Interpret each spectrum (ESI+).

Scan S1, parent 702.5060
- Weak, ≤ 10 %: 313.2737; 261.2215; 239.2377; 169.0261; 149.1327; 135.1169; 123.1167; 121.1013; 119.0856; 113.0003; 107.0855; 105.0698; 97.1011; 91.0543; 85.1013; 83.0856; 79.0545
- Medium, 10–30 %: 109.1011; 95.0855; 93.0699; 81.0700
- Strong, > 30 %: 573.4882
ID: The ion is C38H73NO8P+. Class: Glycerophospholipids. Eluted at 6.4 min.
Peak formulas, by exact mass: 79.0545 C6H7+; 81.0700 C6H9+; 83.0856 C6H11+; 85.1013 C6H13+; 93.0699 C7H9+; 95.0855 C7H11+; 107.0855 C8H11+; 109.1011 C8H13+; 121.1013 C9H13+; 135.1169 C10H15+; 169.0261 C4H10O5P+; 261.2215 C18H29O+; 573.4882 C37H65O4+

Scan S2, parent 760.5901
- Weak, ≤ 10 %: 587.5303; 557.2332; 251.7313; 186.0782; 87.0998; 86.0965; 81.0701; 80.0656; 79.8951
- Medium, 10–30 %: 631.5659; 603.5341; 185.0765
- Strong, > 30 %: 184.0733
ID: PC 34:1, C42H82NO8P, [M+H]+; phosphatidylcholine by its class-specific fragments. Eluted at 6.5 min.
Peak formulas, by exact mass: 86.0965 C5H12N+; 184.0733 C5H15NO4P+; 603.5341 C39H71O4+; 631.5659 C41H75O4+

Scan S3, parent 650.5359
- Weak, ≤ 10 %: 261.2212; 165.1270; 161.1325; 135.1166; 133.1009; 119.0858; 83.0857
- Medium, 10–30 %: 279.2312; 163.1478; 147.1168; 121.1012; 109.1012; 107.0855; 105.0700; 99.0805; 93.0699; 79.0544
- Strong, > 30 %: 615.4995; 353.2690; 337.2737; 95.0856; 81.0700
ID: Likely formula C39H68O6 ([M+NH4]+, ion C39H72NO6+). Class: Glycerolipids. Eluted at 6.5 min.
Peak formulas, by exact mass: 79.0544 C6H7+; 81.0700 C6H9+; 83.0857 C6H11+; 93.0699 C7H9+; 95.0856 C7H11+; 99.0805 C6H11O+; 105.0700 C8H9+; 107.0855 C8H11+; 109.1012 C8H13+; 119.0858 C9H11+; 121.1012 C9H13+; 133.1009 C10H13+; 135.1166 C10H15+; 147.1168 C11H15+; 161.1325 C12H17+; 163.1478 C12H19+; 165.1270 C11H17O+; 261.2212 C18H29O+; 279.2312 C18H31O2+; 337.2737 C21H37O3+; 353.2690 C21H37O4+; 615.4995 C39H67O5+

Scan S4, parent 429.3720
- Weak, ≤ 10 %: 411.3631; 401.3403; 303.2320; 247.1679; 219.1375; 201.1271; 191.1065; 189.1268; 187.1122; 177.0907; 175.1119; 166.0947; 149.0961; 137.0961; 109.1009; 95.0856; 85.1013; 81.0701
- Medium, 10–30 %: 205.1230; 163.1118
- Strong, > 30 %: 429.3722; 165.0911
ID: The ion is C29H49O2+. Class: Prenol lipids. Eluted at 6.5 min.
Peak formulas, by exact mass: 85.1013 C6H13+; 95.0856 C7H11+; 149.0961 C10H13O+; 163.1118 C11H15O+; 165.0911 C10H13O2+; 175.1119 C12H15O+; 177.0907 C11H13O2+; 191.1065 C12H15O2+; 205.1230 C13H17O2+; 219.1375 C14H19O2+; 429.3722 C29H49O2+ precursor

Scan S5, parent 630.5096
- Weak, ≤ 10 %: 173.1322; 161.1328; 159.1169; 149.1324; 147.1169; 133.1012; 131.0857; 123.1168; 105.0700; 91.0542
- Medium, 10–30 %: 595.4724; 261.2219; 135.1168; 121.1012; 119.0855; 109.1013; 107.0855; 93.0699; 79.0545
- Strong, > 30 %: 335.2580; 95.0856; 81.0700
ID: [M+NH4]+ of DG 18:3_18:3, C39H64O5 (rule-based lipid annotation). Eluted at 6.6 min.
Peak formulas, by exact mass: 79.0545 C6H7+; 81.0700 C6H9+; 91.0542 C7H7+; 93.0699 C7H9+; 95.0856 C7H11+; 105.0700 C8H9+; 107.0855 C8H11+; 109.1013 C8H13+; 119.0855 C9H11+; 121.1012 C9H13+; 123.1168 C9H15+; 131.0857 C10H11+; 133.1012 C10H13+; 135.1168 C10H15+; 147.1169 C11H15+; 149.1324 C11H17+; 159.1169 C12H15+; 161.1328 C12H17+; 173.1322 C13H17+; 261.2219 C18H29O+; 335.2580 C21H35O3+; 595.4724 C39H63O4+

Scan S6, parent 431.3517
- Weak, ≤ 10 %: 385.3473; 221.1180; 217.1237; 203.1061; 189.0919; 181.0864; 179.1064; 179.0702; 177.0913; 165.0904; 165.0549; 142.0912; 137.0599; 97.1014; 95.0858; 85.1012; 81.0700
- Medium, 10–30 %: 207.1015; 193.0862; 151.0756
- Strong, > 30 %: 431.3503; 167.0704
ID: The ion is C28H47O3+. Eluted at 6.7 min.
Peak formulas, by exact mass: 81.0700 C6H9+; 85.1012 C6H13+; 151.0756 C9H11O2+; 165.0549 C9H9O3+; 167.0704 C9H11O3+; 177.0913 C11H13O2+; 179.0702 C10H11O3+; 189.0919 C12H13O2+; 193.0862 C11H13O3+; 207.1015 C12H15O3+; 221.1180 C13H17O3+; 431.3503 C28H47O3+ precursor

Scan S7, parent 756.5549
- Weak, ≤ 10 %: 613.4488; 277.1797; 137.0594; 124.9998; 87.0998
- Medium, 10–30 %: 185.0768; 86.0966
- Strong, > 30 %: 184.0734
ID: PC 34:3, C42H78NO8P, [M+H]+; phosphatidylcholine by its class-specific fragments. Eluted at 6.8 min.
Peak formulas, by exact mass: 86.0966 C5H12N+; 124.9998 C2H6O4P+; 184.0734 C5H15NO4P+

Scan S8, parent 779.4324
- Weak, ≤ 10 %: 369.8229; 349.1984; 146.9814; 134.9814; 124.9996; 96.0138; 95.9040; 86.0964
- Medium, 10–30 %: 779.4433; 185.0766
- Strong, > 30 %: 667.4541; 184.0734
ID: Unassigned. Eluted at 6.8 min.

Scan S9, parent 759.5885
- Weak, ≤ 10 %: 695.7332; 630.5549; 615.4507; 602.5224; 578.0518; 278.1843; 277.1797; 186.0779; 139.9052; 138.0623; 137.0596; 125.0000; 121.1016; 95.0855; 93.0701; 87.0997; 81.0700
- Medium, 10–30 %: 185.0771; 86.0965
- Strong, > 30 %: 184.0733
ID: Unassigned. Eluted at 6.8 min.

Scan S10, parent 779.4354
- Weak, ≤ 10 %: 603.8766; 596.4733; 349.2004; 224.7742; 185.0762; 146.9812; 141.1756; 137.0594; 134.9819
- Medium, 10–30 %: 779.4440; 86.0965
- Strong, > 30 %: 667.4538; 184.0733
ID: No annotation. Eluted at 6.8 min.

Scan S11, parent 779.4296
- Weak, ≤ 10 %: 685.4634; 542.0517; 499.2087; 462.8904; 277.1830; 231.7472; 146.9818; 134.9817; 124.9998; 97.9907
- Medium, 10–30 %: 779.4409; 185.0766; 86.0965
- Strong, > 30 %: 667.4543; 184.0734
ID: Unassigned. Eluted at 6.9 min.

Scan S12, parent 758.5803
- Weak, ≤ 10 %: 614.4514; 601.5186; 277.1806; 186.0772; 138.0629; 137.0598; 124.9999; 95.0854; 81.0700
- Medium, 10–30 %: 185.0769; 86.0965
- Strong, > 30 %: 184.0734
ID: Unassigned. Eluted at 6.9 min.

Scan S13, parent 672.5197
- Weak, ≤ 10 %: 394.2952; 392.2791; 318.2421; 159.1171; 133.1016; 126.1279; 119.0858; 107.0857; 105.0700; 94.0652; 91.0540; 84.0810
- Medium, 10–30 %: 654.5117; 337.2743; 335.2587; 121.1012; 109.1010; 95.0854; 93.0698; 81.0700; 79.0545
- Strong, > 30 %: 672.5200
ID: Ion formula probably C41H70NO6+. Eluted at 6.9 min.
Peak formulas, by exact mass: 79.0545 C6H7+; 81.0700 C6H9+; 84.0810 C5H10N+; 91.0540 C7H7+; 93.0698 C7H9+; 94.0652 C6H8N+; 95.0854 C7H11+; 105.0700 C8H9+; 107.0857 C8H11+; 109.1010 C8H13+; 119.0858 C9H11+; 121.1012 C9H13+; 126.1279 C8H16N+; 133.1016 C10H13+; 159.1171 C12H15+; 318.2421 C20H32NO2+; 335.2587 C21H35O3+; 337.2743 C21H37O3+; 392.2791 C23H38NO4+; 394.2952 C23H40NO4+; 654.5117 C41H68NO5+; 672.5200 C41H70NO6+ precursor

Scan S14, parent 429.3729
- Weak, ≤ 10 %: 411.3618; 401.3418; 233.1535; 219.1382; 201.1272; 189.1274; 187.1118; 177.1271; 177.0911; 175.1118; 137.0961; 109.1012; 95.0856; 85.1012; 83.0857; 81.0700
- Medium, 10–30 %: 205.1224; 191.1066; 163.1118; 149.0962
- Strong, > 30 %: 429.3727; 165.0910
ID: The ion is C29H49O2+. Class: Prenol lipids. Eluted at 6.9 min.
Peak formulas, by exact mass: 85.1012 C6H13+; 95.0856 C7H11+; 149.0962 C10H13O+; 163.1118 C11H15O+; 165.0910 C10H13O2+; 175.1118 C12H15O+; 177.0911 C11H13O2+; 191.1066 C12H15O2+; 205.1224 C13H17O2+; 219.1382 C14H19O2+; 429.3727 C29H49O2+ precursor

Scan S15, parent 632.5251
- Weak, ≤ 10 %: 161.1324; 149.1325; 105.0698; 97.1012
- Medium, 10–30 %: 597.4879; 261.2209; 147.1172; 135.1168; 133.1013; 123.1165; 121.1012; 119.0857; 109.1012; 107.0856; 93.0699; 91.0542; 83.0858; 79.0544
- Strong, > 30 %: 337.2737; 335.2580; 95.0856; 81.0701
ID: Lipid: DG 18:2_18:3 (C39H66O5, [M+NH4]+). Eluted at 7.0 min.
Peak formulas, by exact mass: 79.0544 C6H7+; 81.0701 C6H9+; 83.0858 C6H11+; 91.0542 C7H7+; 93.0699 C7H9+; 95.0856 C7H11+; 97.1012 C7H13+; 105.0698 C8H9+; 107.0856 C8H11+; 109.1012 C8H13+; 119.0857 C9H11+; 121.1012 C9H13+; 123.1165 C9H15+; 133.1013 C10H13+; 135.1168 C10H15+; 147.1172 C11H15+; 149.1325 C11H17+; 161.1324 C12H17+; 261.2209 C18H29O+; 335.2580 C21H35O3+; 337.2737 C21H37O3+; 597.4879 C39H65O4+

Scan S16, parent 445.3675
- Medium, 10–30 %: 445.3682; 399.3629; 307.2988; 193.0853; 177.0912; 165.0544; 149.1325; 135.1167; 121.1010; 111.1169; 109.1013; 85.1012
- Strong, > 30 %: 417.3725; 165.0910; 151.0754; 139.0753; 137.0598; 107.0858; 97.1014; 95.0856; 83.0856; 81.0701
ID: The ion is C29H49O3+. Eluted at 7.0 min.
Peak formulas, by exact mass: 81.0701 C6H9+; 83.0856 C6H11+; 85.1012 C6H13+; 95.0856 C7H11+; 97.1014 C7H13+; 107.0858 C8H11+; 109.1013 C8H13+; 111.1169 C8H15+; 121.1010 C9H13+; 135.1167 C10H15+; 137.0598 C8H9O2+; 139.0753 C8H11O2+; 149.1325 C11H17+; 151.0754 C9H11O2+; 165.0544 C9H9O3+; 165.0910 C10H13O2+; 177.0912 C11H13O2+; 193.0853 C11H13O3+; 307.2988 C21H39O+; 399.3629 C28H47O+; 417.3725 C28H49O2+; 445.3682 C29H49O3+ precursor

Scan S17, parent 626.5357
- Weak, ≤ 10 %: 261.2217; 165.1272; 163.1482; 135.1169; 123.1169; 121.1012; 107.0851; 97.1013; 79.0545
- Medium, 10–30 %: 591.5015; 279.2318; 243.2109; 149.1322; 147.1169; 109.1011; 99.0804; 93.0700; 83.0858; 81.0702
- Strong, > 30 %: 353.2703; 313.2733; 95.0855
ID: Ion formula probably C37H72NO6+. Eluted at 7.0 min.
Peak formulas, by exact mass: 79.0545 C6H7+; 81.0702 C6H9+; 83.0858 C6H11+; 93.0700 C7H9+; 95.0855 C7H11+; 97.1013 C7H13+; 99.0804 C6H11O+; 107.0851 C8H11+; 109.1011 C8H13+; 121.1012 C9H13+; 123.1169 C9H15+; 135.1169 C10H15+; 147.1169 C11H15+; 149.1322 C11H17+; 163.1482 C12H19+; 165.1272 C11H17O+; 243.2109 C18H27+; 261.2217 C18H29O+; 279.2318 C18H31O2+; 313.2733 C19H37O3+; 353.2703 C21H37O4+

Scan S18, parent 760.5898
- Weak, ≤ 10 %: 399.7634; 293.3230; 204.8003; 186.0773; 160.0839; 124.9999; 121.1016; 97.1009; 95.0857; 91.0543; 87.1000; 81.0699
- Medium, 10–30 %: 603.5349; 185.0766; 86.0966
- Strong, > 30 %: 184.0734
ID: PC 34:1, C42H82NO8P, [M+H]+; phosphatidylcholine by its class-specific fragments. Only the total of carbons and double bonds is known. Eluted at 7.2 min.
Peak formulas, by exact mass: 86.0966 C5H12N+; 95.0857 C7H11+; 124.9999 C2H6O4P+; 184.0734 C5H15NO4P+; 603.5349 C39H71O4+

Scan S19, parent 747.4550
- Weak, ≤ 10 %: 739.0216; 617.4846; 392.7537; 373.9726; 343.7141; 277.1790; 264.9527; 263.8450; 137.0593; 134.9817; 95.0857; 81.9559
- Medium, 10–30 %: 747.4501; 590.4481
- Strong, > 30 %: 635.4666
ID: No annotation. Eluted at 7.4 min.

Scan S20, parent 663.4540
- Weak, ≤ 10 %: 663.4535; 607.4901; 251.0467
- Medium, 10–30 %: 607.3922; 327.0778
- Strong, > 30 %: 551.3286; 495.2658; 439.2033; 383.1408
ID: Level 2: Tris(2,4-di-tert-butylphenyl)phosphate | C42H63O4P | [M+H]+ | CC(C)(C)c1ccc(OP(=O)(Oc2ccc(C(C)(C)C)cc2C(C)(C)C)Oc2ccc(C(C)(C)C)cc2C(C)(C)C)c(C(C)(C)C)c1. Compound class: Organic acids and derivatives > Organic phosphoric acids and derivatives. Eluted at 7.6 min.
Peak formulas, by exact mass: 383.1408 C22H24O4P+; 439.2033 C26H32O4P+; 495.2658 C30H40O4P+; 551.3286 C34H48O4P+; 607.3922 C38H56O4P+; 663.4535 C42H64O4P+ precursor

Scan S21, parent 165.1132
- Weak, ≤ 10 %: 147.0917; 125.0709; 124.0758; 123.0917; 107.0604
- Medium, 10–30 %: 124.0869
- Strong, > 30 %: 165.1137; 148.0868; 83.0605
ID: The ion is C8H13N4+. Eluted at 7.7 min.
Peak formulas, by exact mass: 83.0605 C4H7N2+; 107.0604 C6H7N2+; 123.0917 C7H11N2+; 124.0869 C6H10N3+; 148.0868 C8H10N3+; 165.1137 C8H13N4+ precursor

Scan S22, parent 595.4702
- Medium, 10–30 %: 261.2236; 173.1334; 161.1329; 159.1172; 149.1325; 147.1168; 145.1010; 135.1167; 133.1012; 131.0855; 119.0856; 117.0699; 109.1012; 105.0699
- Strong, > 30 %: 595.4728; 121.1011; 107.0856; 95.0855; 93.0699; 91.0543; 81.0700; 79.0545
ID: The ion is C39H63O4+. Class: Glycerolipids. Eluted at 7.7 min.
Peak formulas, by exact mass: 79.0545 C6H7+; 81.0700 C6H9+; 91.0543 C7H7+; 93.0699 C7H9+; 95.0855 C7H11+; 105.0699 C8H9+; 107.0856 C8H11+; 109.1012 C8H13+; 117.0699 C9H9+; 119.0856 C9H11+; 121.1011 C9H13+; 131.0855 C10H11+; 133.1012 C10H13+; 135.1167 C10H15+; 145.1010 C11H13+; 147.1168 C11H15+; 149.1325 C11H17+; 159.1172 C12H15+; 161.1329 C12H17+; 173.1334 C13H17+; 595.4728 C39H63O4+ precursor

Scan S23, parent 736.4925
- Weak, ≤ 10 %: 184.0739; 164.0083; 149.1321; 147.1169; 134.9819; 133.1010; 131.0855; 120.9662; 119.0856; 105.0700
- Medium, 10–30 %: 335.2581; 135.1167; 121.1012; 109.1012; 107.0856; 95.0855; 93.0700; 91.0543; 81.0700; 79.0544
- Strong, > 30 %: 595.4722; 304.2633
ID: The ion is C41H71NO8P+. Class: Glycerophospholipids. Eluted at 7.7 min.
Peak formulas, by exact mass: 79.0544 C6H7+; 81.0700 C6H9+; 91.0543 C7H7+; 93.0700 C7H9+; 95.0855 C7H11+; 105.0700 C8H9+; 107.0856 C8H11+; 109.1012 C8H13+; 119.0856 C9H11+; 121.1012 C9H13+; 131.0855 C10H11+; 133.1010 C10H13+; 135.1167 C10H15+; 147.1169 C11H15+; 149.1321 C11H17+; 184.0739 C5H15NO4P+; 304.2633 C20H34NO+; 335.2581 C21H35O3+; 595.4722 C39H63O4+

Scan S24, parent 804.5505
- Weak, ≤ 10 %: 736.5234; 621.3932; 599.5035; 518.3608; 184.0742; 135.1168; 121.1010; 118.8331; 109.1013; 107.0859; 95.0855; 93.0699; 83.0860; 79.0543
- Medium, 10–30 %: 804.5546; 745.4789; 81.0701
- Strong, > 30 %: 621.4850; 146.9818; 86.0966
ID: Likely formula C44H80NO8P ([M+Na]+, ion C44H80NNaO8P+). Class: Glycerophospholipids. Eluted at 7.7 min.
Peak formulas, by exact mass: 81.0701 C6H9+; 86.0966 C5H12N+; 93.0699 C7H9+; 95.0855 C7H11+; 146.9818 C2H5NaO4P+; 745.4789 C41H71NaO8P+; 804.5546 C44H80NNaO8P+ precursor

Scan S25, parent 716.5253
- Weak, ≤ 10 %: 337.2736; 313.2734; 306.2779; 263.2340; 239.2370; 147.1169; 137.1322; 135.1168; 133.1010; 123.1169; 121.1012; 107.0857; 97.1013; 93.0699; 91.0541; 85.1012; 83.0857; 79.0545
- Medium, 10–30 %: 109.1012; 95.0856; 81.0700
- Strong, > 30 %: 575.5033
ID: Level 3: PE 34:2 | C39H74NO8P | [M+H]+. Eluted at 7.7 min.
Peak formulas, by exact mass: 81.0700 C6H9+; 83.0857 C6H11+; 85.1012 C6H13+; 93.0699 C7H9+; 95.0856 C7H11+; 97.1013 C7H13+; 109.1012 C8H13+; 121.1012 C9H13+; 123.1169 C9H15+; 575.5033 C37H67O4+

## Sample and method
Organism: Cucumis melo and Bacillus subtilis
Acquired on: Q Exactive
Preparation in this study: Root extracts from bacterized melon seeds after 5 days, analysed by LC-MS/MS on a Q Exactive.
Setting: root position: inicio
Strain: FZB42
Time: 5 days
Material: seed root
Dataset: Bacterized roots 3
